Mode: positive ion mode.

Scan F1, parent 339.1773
x=339.1773 y=100 = C16H28NaO6+ precursor, x=227.0522 y=36 = C8H12NaO6+, x=315.8836 y=4, x=281.1357 y=3 = C13H22NaO5+, x=209.0421 y=2 = C8H10NaO5+, x=169.0102 y=2 = C5H6NaO5+, x=51.9057 y=2, x=233.9443 y=2, x=88.1149 y=1, x=59.9124 y=1
Interpretation: C16H28NaO6+; most likely C16H28O6 as [M+Na]+. No structure assigned. tR 344 s.

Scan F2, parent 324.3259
x=324.3259 y=100 = C21H42NO+ precursor, x=69.0705 y=45 = C5H9+, x=83.0861 y=41 = C6H11+, x=97.1017 y=34 = C7H13+, x=57.0706 y=26 = C4H9+, x=71.0863 y=26 = C5H11+, x=307.2988 y=25 = C21H39O+, x=81.0704 y=25 = C6H9+, x=55.0550 y=21 = C4H7+, x=95.0859 y=18 = C7H11+, x=67.0550 y=16 = C5H7+, x=135.1168 y=10 = C10H15+, x=111.0807 y=9 = C7H11O+, x=289.2888 y=9 = C21H37+
Interpretation: Composition C21H42NO+; not identified further. tR 531 s.

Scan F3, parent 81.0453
x=54.0346 y=100 = C3H4N+, x=79.0547 y=68, x=81.0452 y=39 = C4H5N2+ precursor, x=53.0393 y=17, x=65.0393 y=2
Interpretation: C4H5N2+; most likely C4H4N2 as [M+H]+. No structure assigned. tR 13 s.
Possible structures for C4H4N2 [M+H]+ (probability): 0.27 Pyridazine, c1ccnnc1 | 0.09 Pyrimidine, c1cncnc1 | 0.07 Pyrazine, c1cnccn1 | 0.57 something else

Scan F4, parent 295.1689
x=105.0701 y=100 = C8H9+, x=131.0855 y=37 = C10H11+, x=91.0546 y=26 = C7H7+, x=143.0854 y=19 = C11H11+, x=171.1167 y=15 = C13H15+, x=129.0698 y=10 = C10H9+, x=277.1577 y=8 = C20H21O+, x=295.1684 y=7 = C20H23O2+ precursor, x=117.0699 y=7 = C9H9+, x=199.1120 y=5 = C14H15O+, x=217.1220 y=5 = C14H17O2+, x=119.0857 y=4, x=181.1011 y=3, x=79.0547 y=3
Interpretation: Composition C20H23O2+; not identified further. tR 402 s.

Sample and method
MS platform: Q Exactive Plus
Material: backyard soil
Method: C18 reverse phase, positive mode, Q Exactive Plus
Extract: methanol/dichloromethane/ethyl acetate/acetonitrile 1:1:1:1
State: OK
Setting: city: McLoud
Study: Universtiy of Oklahoma USA soils 2019
Tags: soil, citizen science
Accession: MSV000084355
